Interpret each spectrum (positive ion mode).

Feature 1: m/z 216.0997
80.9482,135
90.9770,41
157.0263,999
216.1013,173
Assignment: The ion is C11H15NNaO2+. Another ion of the same compound would help confirm this. Retention 0.3 min.
Peak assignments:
  m/z 157.0263 C8H6NaO2+
  m/z 216.1013 precursor

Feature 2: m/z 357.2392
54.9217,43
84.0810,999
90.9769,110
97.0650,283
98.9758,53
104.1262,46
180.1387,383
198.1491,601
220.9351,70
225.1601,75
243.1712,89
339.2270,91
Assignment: Likely formula C18H32N2O5 ([M+H]+, ion C18H33N2O5+). Class: Carboxylic acids and derivatives. Retention 3.3 min.
Peak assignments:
  m/z 84.0810 C5H10N+
  m/z 97.0650 C6H9O+
  m/z 180.1387 C11H18NO+
  m/z 198.1491 C11H20NO2+
  m/z 225.1601 C12H21N2O2+
  m/z 243.1712 C12H23N2O3+
  m/z 339.2270 C18H31N2O4+
Chance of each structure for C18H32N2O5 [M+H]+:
  O=C(CCCCCO)NCCCCC(NC(=O)C1CCCC1)C(=O)O (in silico) (0.06)
  CCC(C)C(NC(=O)C1CCCN(C(=O)CCCCCO)C1)C(=O)O (in silico) (0.04)
  other (0.90)

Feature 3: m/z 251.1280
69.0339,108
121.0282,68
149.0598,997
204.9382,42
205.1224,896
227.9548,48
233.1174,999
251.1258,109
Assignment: Likely formula C14H18O4 ([M+H]+, ion C14H19O4+). Class: Organooxygen compounds. Retention 3.9 min.
Peak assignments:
  m/z 69.0339 C4H5O+
  m/z 121.0282 C7H5O2+
  m/z 149.0598 C9H9O2+
  m/z 205.1224 C13H17O2+
  m/z 233.1174 C14H17O3+
  m/z 251.1258 precursor
Chance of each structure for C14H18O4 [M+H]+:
  5-(4-ethoxyphenyl)-3-methyl-5-oxopentanoic acid, CCOc1ccc(C(=O)CC(C)CC(=O)O)cc1 (0.22)
  6-(4-ethoxyphenyl)-6-oxohexanoic acid, CCOc1ccc(C(=O)CCCCC(=O)O)cc1 (0.17)
  other (0.61)

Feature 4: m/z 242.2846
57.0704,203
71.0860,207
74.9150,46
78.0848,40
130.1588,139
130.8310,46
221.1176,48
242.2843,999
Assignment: The ion is C16H36N+. Class: Organonitrogen compounds. Retention 4.6 min.
Peak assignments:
  m/z 57.0704 C4H9+
  m/z 71.0860 C5H11+
  m/z 130.1588 C8H20N+
  m/z 242.2843 precursor

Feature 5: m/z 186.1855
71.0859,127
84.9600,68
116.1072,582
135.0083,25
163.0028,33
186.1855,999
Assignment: Likely formula C11H23NO ([M+H]+, ion C11H24NO+). Retention 4.7 min.
Peak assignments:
  m/z 71.0859 C5H11+
  m/z 116.1072 C6H14NO+
  m/z 186.1855 precursor
Chance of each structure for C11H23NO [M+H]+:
  CCC(C)CNC(=O)C(C)C(C)C (in silico) (0.20)
  3-methyl-N-(2-methylbutyl)pentanamide, CCC(C)CNC(=O)CC(C)CC (0.05)
  N-[(2S)-2-methylbutyl]hexanamide, CCCCCC(=O)NCC(C)CC (0.05)
  N-pentylhexanamide, CCCCCNC(=O)CCCCC (0.03)
  other (0.67)

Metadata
MS platform: Q Exactive
Run type: blank
Project: Bacteriophage
